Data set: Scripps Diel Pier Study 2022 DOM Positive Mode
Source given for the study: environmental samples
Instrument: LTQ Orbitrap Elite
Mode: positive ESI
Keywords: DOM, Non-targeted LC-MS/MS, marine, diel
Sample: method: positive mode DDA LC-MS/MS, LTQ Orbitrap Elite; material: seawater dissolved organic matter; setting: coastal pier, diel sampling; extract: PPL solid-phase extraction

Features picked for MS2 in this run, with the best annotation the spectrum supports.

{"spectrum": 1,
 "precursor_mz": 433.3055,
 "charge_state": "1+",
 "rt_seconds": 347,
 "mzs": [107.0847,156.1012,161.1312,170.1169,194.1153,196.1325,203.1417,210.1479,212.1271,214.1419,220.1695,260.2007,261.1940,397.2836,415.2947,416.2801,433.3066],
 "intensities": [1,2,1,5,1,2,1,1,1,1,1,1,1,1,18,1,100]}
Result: Composition C25H41N2O4+; not identified further.
Peak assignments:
- 433.3066 precursor
- 415.2947 C25H39N2O3+ (H2O lost)
- 397.2836 C25H37N2O2+ (2 H2O lost)
- 261.1940 C16H25N2O+
- 220.1695 C14H22NO+
- 212.1271 C11H18NO3+
- 203.1417 C14H19O+
- 196.1325 C11H18NO2+
- 170.1169 C9H16NO2+
- 161.1312 C12H17+
- 156.1012 C8H14NO2+

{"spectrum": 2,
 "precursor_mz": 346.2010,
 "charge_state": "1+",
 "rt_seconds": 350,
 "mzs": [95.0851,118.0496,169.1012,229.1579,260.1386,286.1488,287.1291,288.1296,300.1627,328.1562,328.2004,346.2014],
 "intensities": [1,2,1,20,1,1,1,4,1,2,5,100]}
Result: Composition C20H28NO4+; not identified further.
Peak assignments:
- 346.2014 precursor
- 229.1579 C16H21O+
- 169.1012 C13H13+
- 118.0496 C4H8NO3+
- 95.0851 C7H11+

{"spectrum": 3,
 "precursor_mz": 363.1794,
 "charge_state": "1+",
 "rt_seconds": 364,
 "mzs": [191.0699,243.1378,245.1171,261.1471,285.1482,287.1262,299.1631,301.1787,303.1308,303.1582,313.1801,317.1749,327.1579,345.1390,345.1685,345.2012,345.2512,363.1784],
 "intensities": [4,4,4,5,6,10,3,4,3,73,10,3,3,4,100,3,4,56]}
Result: C20H27O6+; most likely C20H26O6 as [M+H]+. No structure assigned.
Peak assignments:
- 363.1784 precursor
- 345.1685 C20H25O5+ (H2O lost)
- 303.1582 C18H23O4+ (C2H4O2 lost)
- 287.1262 C17H19O4+ (C3H8O2 lost)
- 285.1482 C18H21O3+ (C2H6O3 lost)
- 261.1471 C16H21O3+
- 243.1378 C16H19O2+

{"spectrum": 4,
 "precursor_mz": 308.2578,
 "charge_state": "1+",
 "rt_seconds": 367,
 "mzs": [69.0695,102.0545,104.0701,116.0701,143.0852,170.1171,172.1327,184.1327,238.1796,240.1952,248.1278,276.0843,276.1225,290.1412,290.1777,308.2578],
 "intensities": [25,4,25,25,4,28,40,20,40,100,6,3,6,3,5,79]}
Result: Composition C19H34NO2+; not identified further.
Peak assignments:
- 308.2578 precursor
- 240.1952 C14H26NO2+ (C5H8 lost)
- 238.1796 C14H24NO2+ (C5H10 lost)
- 184.1327 C10H18NO2+
- 172.1327 C9H18NO2+
- 170.1171 C9H16NO2+
- 143.0852 C11H11+
- 116.0701 C5H10NO2+
- 104.0701 C4H10NO2+
- 102.0545 C4H8NO2+
- 69.0695 C5H9+

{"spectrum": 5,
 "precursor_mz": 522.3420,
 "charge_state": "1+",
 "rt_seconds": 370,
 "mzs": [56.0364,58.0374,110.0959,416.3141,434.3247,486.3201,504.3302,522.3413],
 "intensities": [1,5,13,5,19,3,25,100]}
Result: Tentative composition C29H48NO7+.
Peak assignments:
- 522.3413 precursor
- 504.3302 C29H46NO6+ (H2O lost)
- 486.3201 C29H44NO5+ (2 H2O lost)
- 434.3247 C26H44NO4+ (C3H4O3 lost)
- 416.3141 C26H42NO3+
- 110.0959 C7H12N+

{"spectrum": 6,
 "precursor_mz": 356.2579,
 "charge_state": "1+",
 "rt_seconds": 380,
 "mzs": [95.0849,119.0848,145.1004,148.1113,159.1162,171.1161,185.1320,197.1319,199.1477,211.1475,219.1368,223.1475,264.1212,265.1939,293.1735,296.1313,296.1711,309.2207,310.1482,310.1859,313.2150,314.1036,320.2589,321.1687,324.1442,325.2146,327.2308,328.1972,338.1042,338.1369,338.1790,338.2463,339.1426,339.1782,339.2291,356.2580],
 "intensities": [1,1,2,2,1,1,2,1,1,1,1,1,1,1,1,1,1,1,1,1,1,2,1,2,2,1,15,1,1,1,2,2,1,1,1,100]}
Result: C23H34NO2+; most likely C23H33NO2 as [M+H]+. No structure assigned.
Peak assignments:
- 356.2580 precursor
- 338.2463 C23H32NO+ (H2O lost)
- 327.2308 C22H31O2+ (CH3N lost)
- 325.2146 C22H29O2+ (CH5N lost)
- 313.2150 C21H29O2+ (C2H5N lost)
- 309.2207 C22H29O+ (CH5NO lost)
- 265.1939 C20H25+ (C3H9NO2 lost)
- 223.1475 C17H19+
- 219.1368 C14H19O2+
- 211.1475 C16H19+
- 199.1477 C15H19+
- 197.1319 C15H17+
- 185.1320 C14H17+
- 171.1161 C13H15+
- 159.1162 C12H15+
- 148.1113 C10H14N+
- 145.1004 C11H13+
- 119.0848 C9H11+
- 95.0849 C7H11+

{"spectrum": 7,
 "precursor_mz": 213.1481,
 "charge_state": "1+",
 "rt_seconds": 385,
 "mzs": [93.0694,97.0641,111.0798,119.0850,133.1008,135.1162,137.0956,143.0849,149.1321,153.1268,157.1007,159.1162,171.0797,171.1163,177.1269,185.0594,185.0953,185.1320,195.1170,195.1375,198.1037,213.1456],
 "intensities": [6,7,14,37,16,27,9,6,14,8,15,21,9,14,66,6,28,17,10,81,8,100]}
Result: Composition C12H21O3+; not identified further.
Peak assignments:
- 213.1456 precursor
- 195.1375 C12H19O2+ (H2O lost)
- 177.1269 C12H17O+ (2 H2O lost)
- 159.1162 C12H15+ (3 H2O lost)
- 153.1268 C10H17O+ (C2H4O2 lost)
- 149.1321 C11H17+ (CH2O2 + H2O lost)
- 143.0849 C11H11+ (CH10O3 lost)
- 137.0956 C9H13O+ (C3H8O2 lost)
- 135.1162 C10H15+ (C2H6O3 lost)
- 133.1008 C10H13+ (C2H8O3 lost)
- 119.0850 C9H11+ (C3H10O3 lost)
- 111.0798 C7H11O+
- 97.0641 C6H9O+
- 93.0694 C7H9+

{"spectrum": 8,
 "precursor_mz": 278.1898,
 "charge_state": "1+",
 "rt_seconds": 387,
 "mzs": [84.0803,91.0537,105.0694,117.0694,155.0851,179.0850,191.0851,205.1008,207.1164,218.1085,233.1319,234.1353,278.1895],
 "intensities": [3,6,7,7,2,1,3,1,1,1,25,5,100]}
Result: [M+H]+, C20H23N, C1Cc2ccccc2C(=CCCN(C)C)c2ccccc21, Amitriptyline [level 2] Stereochemistry is not determined.
Peak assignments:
- 278.1895 precursor
- 233.1319 C18H17+ (C2H7N lost)
- 205.1008 C16H13+ (*C=C1c2ccccc2CCc2ccccc21)
- 191.0851 C15H11+ (C5H13N lost)
- 179.0850 C14H11+ (C6H13N lost)
- 155.0851 C12H11+
- 117.0694 C9H9+
- 105.0694 C8H9+
- 91.0537 C7H7+ benzyl/tropylium
- 84.0803 C5H10N+

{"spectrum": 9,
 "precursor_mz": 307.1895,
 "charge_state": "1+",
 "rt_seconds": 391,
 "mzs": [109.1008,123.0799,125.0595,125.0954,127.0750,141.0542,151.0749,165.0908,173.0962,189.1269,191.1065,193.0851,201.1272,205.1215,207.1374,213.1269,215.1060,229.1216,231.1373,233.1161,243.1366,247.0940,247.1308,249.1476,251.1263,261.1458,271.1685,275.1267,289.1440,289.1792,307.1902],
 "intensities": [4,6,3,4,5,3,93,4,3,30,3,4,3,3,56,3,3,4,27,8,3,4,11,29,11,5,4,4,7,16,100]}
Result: Composition C18H27O4+; not identified further.
Peak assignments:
- 307.1902 precursor
- 289.1792 C18H25O3+ (H2O lost)
- 271.1685 C18H23O2+ (2 H2O lost)
- 251.1263 C14H19O4+ (C4H8 lost)
- 249.1476 C15H21O3+ (C3H6O lost)
- 247.1308 C15H19O3+ (C3H8O lost)
- 233.1161 C14H17O3+ (C4H10O lost)
- 231.1373 C15H19O2+ (C3H8O2 lost)
- 229.1216 C15H17O2+ (C3H10O2 lost)
- 207.1374 C13H19O2+
- 193.0851 C11H13O3+
- 189.1269 C13H17O+
- 165.0908 C10H13O2+
- 151.0749 C9H11O2+
- 127.0750 C7H11O2+
- 123.0799 C8H11O+

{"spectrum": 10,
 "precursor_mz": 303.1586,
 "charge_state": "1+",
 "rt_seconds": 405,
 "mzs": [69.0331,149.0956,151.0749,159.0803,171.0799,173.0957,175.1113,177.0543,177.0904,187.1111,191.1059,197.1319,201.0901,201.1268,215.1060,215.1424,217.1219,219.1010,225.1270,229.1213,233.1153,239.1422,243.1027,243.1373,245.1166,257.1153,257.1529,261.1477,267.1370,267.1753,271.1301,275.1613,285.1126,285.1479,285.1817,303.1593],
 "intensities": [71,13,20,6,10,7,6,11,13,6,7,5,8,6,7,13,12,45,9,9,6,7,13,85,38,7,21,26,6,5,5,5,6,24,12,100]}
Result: Composition C18H23O4+; not identified further.
Peak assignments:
- 303.1593 precursor
- 285.1479 C18H21O3+ (H2O lost)
- 267.1370 C18H19O2+ (2 H2O lost)
- 261.1477 C16H21O3+ (C2H2O lost)
- 257.1529 C17H21O2+ (CH2O2 lost)
- 257.1153 C16H17O3+ (C2H6O lost)
- 245.1166 C15H17O3+ (C3H6O lost)
- 243.1373 C16H19O2+ (C2H4O2 lost)
- 239.1422 C17H19O+ (CH2O2 + H2O lost)
- 233.1153 C14H17O3+ (C4H6O lost)
- 229.1213 C15H17O2+ (C3H6O2 lost)
- 225.1270 C16H17O+ (C2H6O3 lost)
- 219.1010 C13H15O3+ (C5H8O lost)
- 217.1219 C14H17O2+ (C4H6O2 lost)
- 215.1424 C15H19O+ (C3H4O3 lost)
- 215.1060 C14H15O2+ (C4H8O2 lost)
- 201.1268 C14H17O+
- 201.0901 C13H13O2+
- 197.1319 C15H17+
- 191.1059 C12H15O2+
- 187.1111 C13H15O+
- 177.0904 C11H13O2+
- 177.0543 C10H9O3+
- 175.1113 C12H15O+
- 173.0957 C12H13O+
- 171.0799 C12H11O+
- 159.0803 C11H11O+
- 151.0749 C9H11O2+
- 149.0956 C10H13O+
- 69.0331 C4H5O+

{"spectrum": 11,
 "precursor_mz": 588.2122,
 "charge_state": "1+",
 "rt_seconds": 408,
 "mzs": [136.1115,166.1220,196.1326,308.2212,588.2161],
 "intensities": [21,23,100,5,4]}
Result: Level 4: C22H38NO17+.
Peak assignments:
- 588.2161 precursor
- 308.2212 C18H30NO3+
- 196.1326 C11H18NO2+
- 166.1220 C10H16NO+
- 136.1115 C9H14N+

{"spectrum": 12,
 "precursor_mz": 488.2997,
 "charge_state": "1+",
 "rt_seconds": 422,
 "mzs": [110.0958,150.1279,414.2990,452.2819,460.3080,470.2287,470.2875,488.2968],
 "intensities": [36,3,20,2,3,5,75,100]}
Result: Composition C28H42NO6+; not identified further.
Peak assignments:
- 488.2968 precursor
- 470.2875 C28H40NO5+ (H2O lost)
- 414.2990 C26H40NO3+ (C2H2O3 lost)
- 110.0958 C7H12N+

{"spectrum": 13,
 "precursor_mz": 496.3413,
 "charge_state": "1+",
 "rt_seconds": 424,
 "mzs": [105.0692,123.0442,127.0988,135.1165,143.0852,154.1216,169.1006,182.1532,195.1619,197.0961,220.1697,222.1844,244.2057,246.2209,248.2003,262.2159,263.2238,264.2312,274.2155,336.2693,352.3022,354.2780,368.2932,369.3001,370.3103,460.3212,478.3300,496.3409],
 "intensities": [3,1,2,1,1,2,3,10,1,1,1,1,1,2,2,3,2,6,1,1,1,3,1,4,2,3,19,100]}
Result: Composition C31H46NO4+; not identified further.
Peak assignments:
- 496.3409 precursor
- 478.3300 C31H44NO3+ (H2O lost)
- 369.3001 C25H39NO+•
- 368.2932 C25H38NO+
- 354.2780 C24H36NO+
- 274.2155 C18H28NO+
- 264.2312 C17H30NO+
- 262.2159 C17H28NO+
- 248.2003 C16H26NO+
- 246.2209 C17H28N+
- 222.1844 C14H24NO+
- 197.0961 C14H13O+
- 182.1532 C11H20NO+
- 169.1006 C13H13+
- 154.1216 C9H16NO+
- 143.0852 C11H11+
- 105.0692 C8H9+

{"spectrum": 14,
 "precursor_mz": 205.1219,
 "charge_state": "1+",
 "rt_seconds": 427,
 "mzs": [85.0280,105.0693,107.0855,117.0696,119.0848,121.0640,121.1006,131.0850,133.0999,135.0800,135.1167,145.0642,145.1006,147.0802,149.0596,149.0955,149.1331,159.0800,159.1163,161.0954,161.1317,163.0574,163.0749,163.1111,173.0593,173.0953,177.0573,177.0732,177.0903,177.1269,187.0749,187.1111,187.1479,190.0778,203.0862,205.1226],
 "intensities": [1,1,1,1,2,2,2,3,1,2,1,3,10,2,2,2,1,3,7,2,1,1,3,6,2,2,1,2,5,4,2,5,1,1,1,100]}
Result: Composition C13H17O2+; not identified further.
Peak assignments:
- 205.1226 precursor
- 187.1111 C13H15O+ (H2O lost)
- 177.1269 C12H17O+ (CO lost)
- 177.0903 C11H13O2+ (C2H4 lost)
- 173.0953 C12H13O+ (CH4O lost)
- 163.1111 C11H15O+ (C2H2O lost)
- 163.0749 C10H11O2+ (C3H6 lost)
- 161.1317 C12H17+ (CO2 lost)
- 161.0954 C11H13O+ (C2H4O lost)
- 159.1163 C12H15+ (CH2O2 lost)
- 159.0800 C11H11O+ (C2H6O lost)
- 149.0955 C10H13O+ (C3H4O lost)
- 149.0596 C9H9O2+ (C4H8 lost)
- 147.0802 C10H11O+ (C3H6O lost)
- 145.1006 C11H13+ (C2H4O2 lost)
- 145.0642 C10H9O+ (C3H8O lost)
- 135.1167 C10H15+ (C3H2O2 lost)
- 135.0800 C9H11O+ (C4H6O lost)
- 133.0999 C10H13+ (C3H4O2 lost)
- 131.0850 C10H11+ (C3H6O2 lost)
- 121.1006 C9H13+ (C4H4O2 lost)
- 121.0640 C8H9O+ (C5H8O lost)
- 119.0848 C9H11+ (C4H6O2 lost)
- 117.0696 C9H9+ (C4H8O2 lost)
- 107.0855 C8H11+ (C5H6O2 lost)
- 105.0693 C8H9+
- 85.0280 C4H5O2+

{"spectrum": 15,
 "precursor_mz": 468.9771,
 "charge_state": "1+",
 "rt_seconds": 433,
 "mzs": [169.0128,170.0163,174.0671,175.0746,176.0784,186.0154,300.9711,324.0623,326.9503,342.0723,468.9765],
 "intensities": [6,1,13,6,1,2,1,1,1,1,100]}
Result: Not annotated.

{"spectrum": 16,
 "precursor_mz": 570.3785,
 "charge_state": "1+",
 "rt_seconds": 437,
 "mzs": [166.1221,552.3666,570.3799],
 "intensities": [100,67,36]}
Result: The ion is best explained as C34H52NO6+.
Peak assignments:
- 570.3799 precursor
- 552.3666 C34H50NO5+ (H2O lost)
- 166.1221 C10H16NO+

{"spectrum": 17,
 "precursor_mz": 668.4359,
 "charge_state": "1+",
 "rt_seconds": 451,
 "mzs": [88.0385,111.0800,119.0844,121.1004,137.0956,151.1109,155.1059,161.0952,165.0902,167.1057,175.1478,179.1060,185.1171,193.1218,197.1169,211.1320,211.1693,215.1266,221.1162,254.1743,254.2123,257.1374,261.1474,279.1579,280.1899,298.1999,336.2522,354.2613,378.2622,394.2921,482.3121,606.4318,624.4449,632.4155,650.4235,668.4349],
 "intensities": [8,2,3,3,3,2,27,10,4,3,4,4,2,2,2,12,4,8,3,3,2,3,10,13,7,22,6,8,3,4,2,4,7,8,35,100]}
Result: Tentative composition C36H62NO10+.
Peak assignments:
- 668.4349 precursor
- 650.4235 C36H60NO9+ (H2O lost)
- 624.4449 C35H62NO8+ (CO2 lost)
- 378.2622 C22H36NO4+
- 354.2613 C20H36NO4+
- 336.2522 C20H34NO3+
- 298.1999 C16H28NO4+
- 280.1899 C16H26NO3+
- 279.1579 C16H23O4+
- 261.1474 C16H21O3+
- 257.1374 C13H21O5+
- 254.1743 C14H24NO3+
- 221.1162 C13H17O3+
- 215.1266 C11H19O4+
- 211.1693 C13H23O2+
- 211.1320 C12H19O3+
- 197.1169 C11H17O3+
- 193.1218 C12H17O2+
- 185.1171 C10H17O3+
- 179.1060 C11H15O2+
- 175.1478 C13H19+
- 167.1057 C10H15O2+
- 165.0902 C10H13O2+
- 161.0952 C11H13O+
- 155.1059 C9H15O2+
- 151.1109 C10H15O+
- 137.0956 C9H13O+
- 121.1004 C9H13+
- 119.0844 C9H11+
- 111.0800 C7H11O+
- 88.0385 C3H6NO2+

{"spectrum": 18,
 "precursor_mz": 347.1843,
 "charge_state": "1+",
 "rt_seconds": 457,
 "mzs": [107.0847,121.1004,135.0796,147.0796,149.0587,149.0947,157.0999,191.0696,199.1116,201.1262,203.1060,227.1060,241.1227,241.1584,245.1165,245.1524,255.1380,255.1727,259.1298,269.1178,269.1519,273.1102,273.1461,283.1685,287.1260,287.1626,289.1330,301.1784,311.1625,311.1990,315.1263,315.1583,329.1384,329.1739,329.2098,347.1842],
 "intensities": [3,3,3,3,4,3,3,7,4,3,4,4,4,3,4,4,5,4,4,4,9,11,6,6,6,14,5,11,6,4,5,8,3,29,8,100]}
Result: Composition C20H27O5+; not identified further.
Peak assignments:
- 347.1842 precursor
- 329.1739 C20H25O4+ (H2O lost)
- 315.1583 C19H23O4+ (CH4O lost)
- 311.1625 C20H23O3+ (2 H2O lost)
- 301.1784 C19H25O3+ (CH2O2 lost)
- 287.1626 C18H23O3+ (C2H4O2 lost)
- 287.1260 C17H19O4+ (C3H8O lost)
- 283.1685 C19H23O2+ (CH2O2 + H2O lost)
- 273.1102 C16H17O4+ (C4H10O lost)
- 269.1519 C18H21O2+ (C2H6O3 lost)
- 255.1727 C18H23O+ (C2H4O4 lost)
- 245.1524 C16H21O2+
- 245.1165 C15H17O3+
- 241.1584 C17H21O+
- 227.1060 C15H15O2+
- 203.1060 C13H15O2+
- 201.1262 C14H17O+
- 199.1116 C14H15O+
- 191.0696 C11H11O3+
- 157.0999 C12H13+
- 149.0947 C10H13O+
- 149.0587 C9H9O2+
- 147.0796 C10H11O+
- 135.0796 C9H11O+
- 121.1004 C9H13+
- 107.0847 C8H11+
